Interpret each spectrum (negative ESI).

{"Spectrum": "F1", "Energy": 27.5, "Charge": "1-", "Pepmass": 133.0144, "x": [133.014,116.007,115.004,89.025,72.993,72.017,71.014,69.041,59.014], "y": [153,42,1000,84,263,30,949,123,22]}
Ion formula C4H5O5-; adduct and structure open.
Peak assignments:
  133.014 C4H5O5- (precursor)
  115.004 C4H3O4- loss of H2O
  89.025 C3H5O3- loss of CO2
  72.993 C2HO3- loss of C2H4O2
  71.014 C3H3O2- loss of CH2O3

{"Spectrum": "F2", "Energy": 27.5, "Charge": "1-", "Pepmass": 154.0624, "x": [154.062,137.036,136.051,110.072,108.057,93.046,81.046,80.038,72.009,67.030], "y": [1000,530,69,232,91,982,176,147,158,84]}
[M-H]- of histidine (C6H9N3O2); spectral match. NC(Cc1cnc[nH]1)C(=O)O Regioisomers cannot be ruled out by MS2. Class: Organic acids and derivatives > Carboxylic acids and derivatives.
Peak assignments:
  154.062 C6H8N3O2- (precursor)
  137.036 C6H5N2O2- loss of NH3
  136.051 C6H6N3O- loss of H2O
  110.072 C5H8N3- loss of CO2
  108.057 C5H6N3- loss of CH2O2
  93.046 C5H5N2- loss of CH3NO2
  81.046 C4H5N2- (piece *Cc1cnc[nH]1)
  80.038 C4H4N2-•
  72.009 C2H2NO2- loss of C4H6N2
  67.030 C3H3N2- loss of C3H5NO2

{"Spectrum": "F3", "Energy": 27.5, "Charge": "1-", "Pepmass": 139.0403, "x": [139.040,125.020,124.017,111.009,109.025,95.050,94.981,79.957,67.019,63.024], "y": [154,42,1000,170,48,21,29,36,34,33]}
Ion formula C7H7O3-; adduct and structure open.
Peak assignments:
  139.040 C7H7O3- (precursor)
  124.017 C6H4O3-•
  111.009 C5H3O3- loss of C2H4

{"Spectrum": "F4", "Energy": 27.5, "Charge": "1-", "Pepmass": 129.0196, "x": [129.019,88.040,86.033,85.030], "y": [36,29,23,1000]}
Ion formula C5H5O4-; adduct and structure open.
Peak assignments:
  129.019 C5H5O4- (precursor)
  85.030 C4H5O2- loss of CO2

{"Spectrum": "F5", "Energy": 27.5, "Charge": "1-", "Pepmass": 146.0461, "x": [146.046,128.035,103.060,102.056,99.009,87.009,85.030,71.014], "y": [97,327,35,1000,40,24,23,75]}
C5H9NO4, seen as [M-H]-; assigned to glutamic acid, NC(CCC(=O)O)C(=O)O. Class: Carboxylic acids and derivatives.
Possible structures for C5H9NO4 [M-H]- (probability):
  glutamic acid, NC(CCC(=O)O)C(=O)O, p=0.94
  other, p=0.06
Peak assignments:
  146.046 C5H8NO4- (precursor)
  128.035 C5H6NO3- loss of H2O
  102.056 C4H8NO2- loss of CO2
  99.009 C4H3O3- loss of CH5NO
  71.014 C3H3O2- loss of C2H5NO2

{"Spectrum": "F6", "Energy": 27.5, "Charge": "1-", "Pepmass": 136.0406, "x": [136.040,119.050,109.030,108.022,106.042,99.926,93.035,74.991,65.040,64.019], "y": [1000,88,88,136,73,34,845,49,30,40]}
Likely formula C7H7NO2 ([M-H]-, ion C7H6NO2-).
Possible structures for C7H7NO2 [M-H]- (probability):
  4-Hydroxybenzamide, NC(=O)c1ccc(O)cc1, p=0.07
  3-hydroxybenzamide, NC(=O)c1cccc(O)c1, p=0.05
  3-(nitrosomethyl)phenol, O=NCc1cccc(O)c1, p=0.05
  salicylamide, NC(=O)c1ccccc1O, p=0.05
  Salicylaldehyde oxime, O=NCc1ccccc1O, p=0.03
  other, p=0.75
Peak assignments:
  136.040 C7H6NO2- (precursor)
  109.030 C6H5O2- loss of HCN
  108.022 C6H4O2-•
  93.035 C6H5O- loss of HNCO
  64.019 C4H2N- loss of C3H4O2

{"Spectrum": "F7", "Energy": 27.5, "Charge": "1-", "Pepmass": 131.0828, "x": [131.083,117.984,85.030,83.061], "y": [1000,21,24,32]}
Likely formula C5H12N2O2 ([M-H]-, ion C5H11N2O2-).
Possible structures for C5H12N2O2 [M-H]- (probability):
  Ornithine, NCCCC(N)C(=O)O, p=0.37
  other, p=0.63
Peak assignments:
  131.083 C5H11N2O2- (precursor)
  85.030 C4H5O2- loss of CH6N2
  83.061 C4H7N2- loss of CH4O2

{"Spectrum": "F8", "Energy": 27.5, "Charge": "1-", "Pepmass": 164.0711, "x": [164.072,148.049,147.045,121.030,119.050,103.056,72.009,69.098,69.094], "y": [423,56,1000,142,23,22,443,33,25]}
[M-H]- of Phenylalanine (C9H11NO2); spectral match. NC(Cc1ccccc1)C(=O)O. Compound class: Carboxylic acids and derivatives.
Peak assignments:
  164.072 C9H10NO2- (precursor)
  147.045 C9H7O2- loss of NH3
  121.030 C7H5O2- loss of C2H5N
  119.050 C8H7O- loss of CH3NO
  72.009 C2H2NO2- loss of C7H8

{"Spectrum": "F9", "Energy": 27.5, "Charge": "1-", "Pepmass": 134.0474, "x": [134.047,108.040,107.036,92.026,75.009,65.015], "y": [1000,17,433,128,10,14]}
C5H5N5, seen as [M-H]-; assigned to Adenine, Nc1nc[nH]c2ncnc1-2.
Possible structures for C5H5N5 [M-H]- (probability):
  Adenine, Nc1nc[nH]c2ncnc1-2, p=0.95
  other, p=0.05
Peak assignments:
  134.047 C5H4N5- (precursor)
  107.036 C4H3N4- loss of HCN
  92.026 C4H2N3- loss of CH2N2

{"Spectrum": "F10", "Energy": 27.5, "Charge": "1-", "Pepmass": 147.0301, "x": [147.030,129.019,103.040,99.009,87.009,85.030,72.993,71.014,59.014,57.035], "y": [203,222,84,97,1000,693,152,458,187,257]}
[M-H]- of C5H8O5. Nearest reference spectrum Citramalic acid, CC(O)(CC(=O)O)C(=O)O; the fit is partial, so an isomer is as likely. Class: Lipids and lipid-like molecules > Fatty Acyls.
Peak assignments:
  147.030 C5H7O5- (precursor)
  129.019 C5H5O4- loss of H2O
  103.040 C4H7O3- loss of CO2
  87.009 C3H3O3- loss of C2H4O2
  85.030 C4H5O2- loss of CH2O3
  59.014 C2H3O2- loss of C3H4O3
  57.035 C3H5O- loss of C2H2O4

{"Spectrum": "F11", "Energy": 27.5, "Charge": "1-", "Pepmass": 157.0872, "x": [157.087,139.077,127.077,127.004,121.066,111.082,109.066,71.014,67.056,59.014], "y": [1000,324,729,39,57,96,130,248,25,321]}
Ion formula C8H13O3-; adduct and structure open.
Peak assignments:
  157.087 C8H13O3- (precursor)
  139.077 C8H11O2- loss of H2O
  127.077 C7H11O2- loss of CH2O
  121.066 C8H9O- loss of 2 H2O
  111.082 C7H11O- loss of CH2O2
  109.066 C7H9O- loss of CH4O2
  71.014 C3H3O2- loss of C5H10O
  59.014 C2H3O2- loss of C6H10O

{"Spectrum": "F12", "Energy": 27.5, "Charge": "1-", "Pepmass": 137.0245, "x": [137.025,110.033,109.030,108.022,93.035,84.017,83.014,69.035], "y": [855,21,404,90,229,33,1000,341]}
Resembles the [M-H]- spectrum of 1,2,4-benzenetriol (Oc1ccc(O)c(O)c1, m/z 125.0244); the precursor differs by +C. 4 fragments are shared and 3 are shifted. Ion C7H5O3-, neutral C7H6O3. Treat the relationship as a lead only.
Peak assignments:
  137.025 C7H5O3- (precursor)
  109.030 C6H5O2- loss of CO
  93.035 C6H5O- loss of CO2
  83.014 C4H3O2- loss of C3H2O

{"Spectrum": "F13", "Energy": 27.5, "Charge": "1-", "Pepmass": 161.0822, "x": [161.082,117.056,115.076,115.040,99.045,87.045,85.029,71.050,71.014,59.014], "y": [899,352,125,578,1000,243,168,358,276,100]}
Ion formula C7H13O4-; adduct and structure open.
Peak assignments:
  161.082 C7H13O4- (precursor)
  117.056 C5H9O3- loss of C2H4O
  115.076 C6H11O2- loss of CH2O2
  115.040 C5H7O3- loss of C2H6O
  99.045 C5H7O2- loss of C2H6O2
  87.045 C4H7O2- loss of C3H6O2
  85.029 C4H5O2- loss of C3H8O2
  71.050 C4H7O- loss of C3H6O3
  71.014 C3H3O2- loss of C4H10O2
  59.014 C2H3O2-

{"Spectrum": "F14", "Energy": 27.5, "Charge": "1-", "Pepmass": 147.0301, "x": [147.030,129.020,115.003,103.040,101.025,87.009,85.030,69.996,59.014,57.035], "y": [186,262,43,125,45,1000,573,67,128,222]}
Citramalic acid, C5H8O5, [M-H]-, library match (level 2). SMILES CC(O)(CC(=O)O)C(=O)O. Belongs to Fatty Acyls.
Peak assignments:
  147.030 C5H7O5- (precursor)
  129.020 C5H5O4- loss of H2O
  103.040 C4H7O3- loss of CO2
  101.025 C4H5O3- loss of CH2O2
  87.009 C3H3O3- loss of C2H4O2
  85.030 C4H5O2- loss of CH2O3
  59.014 C2H3O2- acetate or sugar cross-ring ion
  57.035 C3H5O- loss of C2H2O4

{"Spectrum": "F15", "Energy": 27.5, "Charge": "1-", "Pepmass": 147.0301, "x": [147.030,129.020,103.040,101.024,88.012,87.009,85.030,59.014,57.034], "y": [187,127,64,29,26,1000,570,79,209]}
Ion formula C5H7O5-; adduct and structure open.
Peak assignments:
  147.030 C5H7O5- (precursor)
  129.020 C5H5O4- loss of H2O
  103.040 C4H7O3- loss of CO2
  87.009 C3H3O3- loss of C2H4O2
  85.030 C4H5O2- loss of CH2O3
  59.014 C2H3O2- loss of C3H4O3
  57.034 C3H5O- loss of C2H2O4

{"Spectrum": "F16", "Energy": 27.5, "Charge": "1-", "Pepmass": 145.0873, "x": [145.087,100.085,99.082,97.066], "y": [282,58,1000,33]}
Ion formula C7H13O3-; adduct and structure open.
Peak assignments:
  145.087 C7H13O3- (precursor)
  99.082 C6H11O- loss of CH2O2

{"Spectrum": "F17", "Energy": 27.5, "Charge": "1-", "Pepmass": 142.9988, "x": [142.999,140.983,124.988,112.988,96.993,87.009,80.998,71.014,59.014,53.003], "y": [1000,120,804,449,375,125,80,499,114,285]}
Ion formula C5H3O5-; adduct and structure open.
Peak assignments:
  142.999 C5H3O5- (precursor)
  112.988 C4HO4- loss of CH2O
  96.993 C4HO3- loss of CH2O2
  87.009 C3H3O3- loss of C2O2
  80.998 C4HO2- loss of CH2O3
  71.014 C3H3O2- loss of C2O3
  59.014 C2H3O2- loss of C3O3
  53.003 C3HO- loss of C2H2O4

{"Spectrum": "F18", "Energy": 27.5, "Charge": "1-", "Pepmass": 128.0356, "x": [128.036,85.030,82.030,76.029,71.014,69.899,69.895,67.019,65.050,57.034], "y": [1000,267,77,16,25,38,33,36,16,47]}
Ion formula C5H6NO3-; adduct and structure open.
Peak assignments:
  128.036 C5H6NO3- (precursor)
  85.030 C4H5O2- loss of HNCO
  82.030 C4H4NO- loss of CH2O2
  71.014 C3H3O2- loss of C2H3NO
  67.019 C4H3O- loss of CH3NO2
  57.034 C3H5O- loss of C2HNO2

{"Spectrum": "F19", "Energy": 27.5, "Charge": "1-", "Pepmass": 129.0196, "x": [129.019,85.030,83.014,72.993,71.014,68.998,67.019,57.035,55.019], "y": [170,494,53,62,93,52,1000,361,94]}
Ion formula C5H5O4-; adduct and structure open.
Peak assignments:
  129.019 C5H5O4- (precursor)
  85.030 C4H5O2- loss of CO2
  83.014 C4H3O2- loss of CH2O2
  72.993 C2HO3- loss of C3H4O
  71.014 C3H3O2- loss of C2H2O2
  68.998 C3HO2- loss of C2H4O2
  67.019 C4H3O- loss of CH2O3
  57.035 C3H5O- loss of C2O3
  55.019 C3H3O- loss of C2H2O3

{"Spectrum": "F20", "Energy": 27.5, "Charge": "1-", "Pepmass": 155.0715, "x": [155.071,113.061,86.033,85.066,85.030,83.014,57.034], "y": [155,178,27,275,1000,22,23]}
Likely formula C8H12O3 ([M-H]-, ion C8H11O3-).
Possible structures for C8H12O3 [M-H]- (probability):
  octane-2,3,5-trione, CCCC(=O)CC(=O)C(C)=O, p=0.15
  3-hydroxy-6-methylhept-3-ene-2,5-dione, CC(=O)C(O)=CC(=O)C(C)C, p=0.11
  other, p=0.74
Peak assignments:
  155.071 C8H11O3- (precursor)
  113.061 C6H9O2- loss of C2H2O
  85.066 C5H9O- loss of C3H2O2
  85.030 C4H5O2- loss of C4H6O

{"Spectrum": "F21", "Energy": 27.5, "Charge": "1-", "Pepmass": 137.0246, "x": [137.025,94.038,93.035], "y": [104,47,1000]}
Likely formula C7H6O3 ([M-H]-, ion C7H5O3-).
Possible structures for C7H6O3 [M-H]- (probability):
  Salicylic acid, O=C(O)c1ccccc1O, p=0.31
  3-hydroxybenzoic acid, O=C(O)c1cccc(O)c1, p=0.11
  4-Hydroxybenzoic acid, O=C(O)c1ccc(O)cc1, p=0.10
  other, p=0.48
Peak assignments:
  137.025 C7H5O3- (precursor)
  93.035 C6H5O- loss of CO2

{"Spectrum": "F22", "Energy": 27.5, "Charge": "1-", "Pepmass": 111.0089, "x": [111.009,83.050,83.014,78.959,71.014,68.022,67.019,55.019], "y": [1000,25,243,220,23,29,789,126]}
Likely formula C5H4O3 ([M-H]-, ion C5H3O3-).
Possible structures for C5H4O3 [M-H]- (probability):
  3-hydroxy-2H-pyran-2-one, O=c1occcc1O, p=0.30
  5-hydroxyfuran-2-carbaldehyde, O=Cc1ccc(O)o1, p=0.11
  3-hydroxyfuran-2-carbaldehyde, O=Cc1occc1O, p=0.06
  5-hydroxypyran-2-one, O=c1ccc(O)co1, p=0.05
  5-hydroxycyclopent-3-ene-1,2-dione, O=C1C=CC(O)C1=O (in silico), p=0.03
  other, p=0.45
Peak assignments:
  111.009 C5H3O3- (precursor)
  83.014 C4H3O2- loss of CO
  67.019 C4H3O- loss of CO2
  55.019 C3H3O- loss of C2O2

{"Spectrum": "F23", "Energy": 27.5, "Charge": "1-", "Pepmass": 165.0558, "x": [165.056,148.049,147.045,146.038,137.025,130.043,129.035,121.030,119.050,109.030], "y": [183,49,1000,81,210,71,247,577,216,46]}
C9H10O3, [M-H]-: Caffeyl alcohol or an isomer (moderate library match). c1cc(O)c(O)cc1C=CCO. (Cinnamyl alcohols).
Peak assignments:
  165.056 C9H9O3- (precursor)
  147.045 C9H7O2- loss of H2O
  129.035 C9H5O- loss of 2 H2O
  119.050 C8H7O- loss of CH2O2

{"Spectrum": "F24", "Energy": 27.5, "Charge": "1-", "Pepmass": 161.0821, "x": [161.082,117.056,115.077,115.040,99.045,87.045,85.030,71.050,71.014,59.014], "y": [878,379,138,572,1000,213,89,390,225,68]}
Ion formula C7H13O4-; adduct and structure open.
Peak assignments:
  161.082 C7H13O4- (precursor)
  117.056 C5H9O3- loss of C2H4O
  115.077 C6H11O2- loss of CH2O2
  115.040 C5H7O3- loss of C2H6O
  99.045 C5H7O2- loss of C2H6O2
  87.045 C4H7O2- loss of C3H6O2
  85.030 C4H5O2- loss of C3H8O2
  71.050 C4H7O- loss of C3H6O3
  71.014 C3H3O2- loss of C4H10O2
  59.014 C2H3O2-

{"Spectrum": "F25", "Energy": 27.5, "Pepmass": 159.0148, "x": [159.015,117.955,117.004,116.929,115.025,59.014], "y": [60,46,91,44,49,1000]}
Unknown.

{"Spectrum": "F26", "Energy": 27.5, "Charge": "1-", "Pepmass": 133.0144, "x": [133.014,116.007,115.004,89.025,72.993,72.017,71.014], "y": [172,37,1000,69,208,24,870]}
Ion formula C4H5O5-; adduct and structure open. Class: Hydroxy acids and derivatives.
Peak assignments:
  133.014 C4H5O5- (precursor)
  115.004 C4H3O4- loss of H2O
  89.025 C3H5O3- loss of CO2
  72.993 C2HO3- loss of C2H4O2
  71.014 C3H3O2- loss of CH2O3

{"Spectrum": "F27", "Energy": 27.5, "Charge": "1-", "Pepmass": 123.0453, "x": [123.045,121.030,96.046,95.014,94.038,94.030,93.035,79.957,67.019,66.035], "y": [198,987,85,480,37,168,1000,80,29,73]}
Likely formula C7H8O2 ([M-H]-, ion C7H7O2-). Class: Benzene and substituted derivatives.
Possible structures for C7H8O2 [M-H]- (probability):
  Salicyl alcohol, OCc1ccccc1O, p=0.36
  Gastrodigenin, OCc1ccc(O)cc1, p=0.09
  3-hydroxybenzyl alcohol, OCc1cccc(O)c1, p=0.06
  7-oxabicyclo[4.1.0]hepta-2,4-dien-2-ylmethanol, OCC1=CC=CC2OC12, p=0.04
  other, p=0.45
Peak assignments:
  123.045 C7H7O2- (precursor)
  95.014 C5H3O2- loss of C2H4
  93.035 C6H5O- loss of CH2O

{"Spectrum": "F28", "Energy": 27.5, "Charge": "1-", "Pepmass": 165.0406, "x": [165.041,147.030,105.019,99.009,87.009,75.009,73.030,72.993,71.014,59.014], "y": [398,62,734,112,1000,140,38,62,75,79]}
Ion formula C5H9O6-; adduct and structure open. Class: Organooxygen compounds.
Peak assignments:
  165.041 C5H9O6- (precursor)
  147.030 C5H7O5- loss of H2O
  105.019 C3H5O4- loss of C2H4O2
  99.009 C4H3O3- loss of CH6O3
  87.009 C3H3O3- loss of C2H6O3
  75.009 C2H3O3- loss of C3H6O3
  72.993 C2HO3- loss of C3H8O3
  71.014 C3H3O2- loss of C2H6O4
  59.014 C2H3O2-

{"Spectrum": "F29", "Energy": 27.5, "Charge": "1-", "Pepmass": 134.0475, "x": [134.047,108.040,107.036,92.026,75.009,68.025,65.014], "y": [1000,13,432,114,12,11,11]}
[M-H]-, C5H5N5, Nc1ncnc2[nH]cnc12, Adenine [level 2]. Class: Organoheterocyclic compounds > Imidazopyrimidines.
Peak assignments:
  134.047 C5H4N5- (precursor)
  107.036 C4H3N4- loss of HCN
  92.026 C4H2N3- loss of CH2N2
  65.014 C3HN2- loss of C2H3N3

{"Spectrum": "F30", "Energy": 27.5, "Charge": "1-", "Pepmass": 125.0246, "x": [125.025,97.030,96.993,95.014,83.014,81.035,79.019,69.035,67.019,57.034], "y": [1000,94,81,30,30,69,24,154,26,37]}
Ion formula C6H5O3-; adduct and structure open. Class: Phenols.
Peak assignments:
  125.025 C6H5O3- (precursor)
  97.030 C5H5O2- loss of CO
  96.993 C4HO3- loss of C2H4
  95.014 C5H3O2- loss of CH2O
  83.014 C4H3O2- loss of C2H2O
  81.035 C5H5O- loss of CO2
  79.019 C5H3O- loss of CH2O2
  69.035 C4H5O- loss of C2O2
  67.019 C4H3O- loss of C2H2O2

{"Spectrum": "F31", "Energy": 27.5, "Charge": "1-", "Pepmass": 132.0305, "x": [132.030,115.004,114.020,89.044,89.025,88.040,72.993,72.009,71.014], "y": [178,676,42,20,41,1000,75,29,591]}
C4H7NO4, seen as [M-H]-; assigned to Aspartic acid, NC(CC(=O)O)C(=O)O. Class: Carboxylic acids and derivatives.
Possible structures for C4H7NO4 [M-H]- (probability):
  Aspartic acid, NC(CC(=O)O)C(=O)O, p=0.95
  other, p=0.05
Peak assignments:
  132.030 C4H6NO4- (precursor)
  115.004 C4H3O4- loss of NH3
  114.020 C4H4NO3- loss of H2O
  89.025 C3H5O3- loss of HNCO
  88.040 C3H6NO2- loss of CO2
  72.993 C2HO3- loss of C2H5NO
  71.014 C3H3O2- loss of CH3NO2

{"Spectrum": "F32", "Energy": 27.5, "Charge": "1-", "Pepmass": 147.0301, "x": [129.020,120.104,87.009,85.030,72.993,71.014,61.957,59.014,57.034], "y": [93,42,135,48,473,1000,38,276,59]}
Ion formula C5H7O5-; adduct and structure open.
Peak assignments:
  129.020 C5H5O4- loss of H2O
  87.009 C3H3O3- loss of C2H4O2
  85.030 C4H5O2- loss of CH2O3
  72.993 C2HO3- loss of C3H6O2
  71.014 C3H3O2- loss of C2H4O3
  59.014 C2H3O2- loss of C3H4O3
  57.034 C3H5O- loss of C2H2O4

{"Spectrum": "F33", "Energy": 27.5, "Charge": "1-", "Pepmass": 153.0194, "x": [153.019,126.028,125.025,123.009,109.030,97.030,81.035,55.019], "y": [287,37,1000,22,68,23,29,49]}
Ion formula C7H5O4-; adduct and structure open. Class: Organooxygen compounds.
Peak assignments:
  153.019 C7H5O4- (precursor)
  125.025 C6H5O3- loss of CO
  109.030 C6H5O2- loss of CO2
  55.019 C3H3O- loss of C4H2O3

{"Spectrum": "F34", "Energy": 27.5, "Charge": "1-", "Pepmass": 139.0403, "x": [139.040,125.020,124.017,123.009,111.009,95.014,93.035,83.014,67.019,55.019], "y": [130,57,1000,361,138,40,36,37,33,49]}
Ion formula C7H7O3-; adduct and structure open.
Peak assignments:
  139.040 C7H7O3- (precursor)
  124.017 C6H4O3-•
  111.009 C5H3O3- loss of C2H4
  95.014 C5H3O2- loss of C2H4O
  55.019 C3H3O- loss of C4H4O2

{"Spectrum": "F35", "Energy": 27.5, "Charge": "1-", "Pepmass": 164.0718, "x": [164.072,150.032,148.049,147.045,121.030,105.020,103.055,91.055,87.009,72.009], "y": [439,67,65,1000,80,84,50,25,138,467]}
[M-H]-, C9H11NO2, NC(Cc1ccccc1)C(=O)O, Phenylalanine [level 2]. Compound class: Organic acids and derivatives / Carboxylic acids and derivatives.
Peak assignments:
  164.072 C9H10NO2- (precursor)
  147.045 C9H7O2- loss of NH3
  91.055 C7H7- (piece *Cc1ccccc1)
  72.009 C2H2NO2- loss of C7H8

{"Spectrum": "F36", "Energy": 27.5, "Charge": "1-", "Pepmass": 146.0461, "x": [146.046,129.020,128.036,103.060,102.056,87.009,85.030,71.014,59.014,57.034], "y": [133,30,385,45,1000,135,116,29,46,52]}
C5H9NO4, seen as [M-H]-; assigned to glutamic acid, NC(CCC(=O)O)C(=O)O. Class: Carboxylic acids and derivatives.
Possible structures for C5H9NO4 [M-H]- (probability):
  glutamic acid, NC(CCC(=O)O)C(=O)O, p=0.92
  other, p=0.08
Peak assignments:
  146.046 C5H8NO4- (precursor)
  128.036 C5H6NO3- loss of H2O
  102.056 C4H8NO2- loss of CO2
  87.009 C3H3O3- loss of C2H5NO
  85.030 C4H5O2- loss of CH3NO2
  59.014 C2H3O2- acetate or sugar cross-ring ion
  57.034 C3H5O- loss of C2H3NO3

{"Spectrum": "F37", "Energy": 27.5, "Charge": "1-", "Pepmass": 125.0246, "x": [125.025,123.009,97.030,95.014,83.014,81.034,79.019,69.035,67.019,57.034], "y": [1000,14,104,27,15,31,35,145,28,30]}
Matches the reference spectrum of Pyrogallol. Formula C6H6O3, ion [M-H]-, structure Oc1c(O)cccc1O. Could also be 1,2,4-benzenetriol (Oc1ccc(O)c(O)c1). Compound class: Benzenoids > Phenols.
Peak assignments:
  125.025 C6H5O3- (precursor)
  97.030 C5H5O2- loss of CO
  95.014 C5H3O2- loss of CH2O
  83.014 C4H3O2- loss of C2H2O
  81.034 C5H5O- loss of CO2
  79.019 C5H3O- loss of CH2O2
  69.035 C4H5O- loss of C2O2
  67.019 C4H3O- loss of C2H2O2

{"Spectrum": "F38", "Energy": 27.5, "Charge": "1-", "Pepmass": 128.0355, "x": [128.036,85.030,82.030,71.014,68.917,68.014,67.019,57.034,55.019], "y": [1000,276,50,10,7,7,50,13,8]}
Ion formula C5H6NO3-; adduct and structure open.
Peak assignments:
  128.036 C5H6NO3- (precursor)
  85.030 C4H5O2- loss of HNCO
  82.030 C4H4NO- loss of CH2O2
  67.019 C4H3O- loss of CH3NO2
  57.034 C3H5O- loss of C2HNO2

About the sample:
Source given for the study: Callistemon rigidus
Mass spectrometer: Q Exactive
Project: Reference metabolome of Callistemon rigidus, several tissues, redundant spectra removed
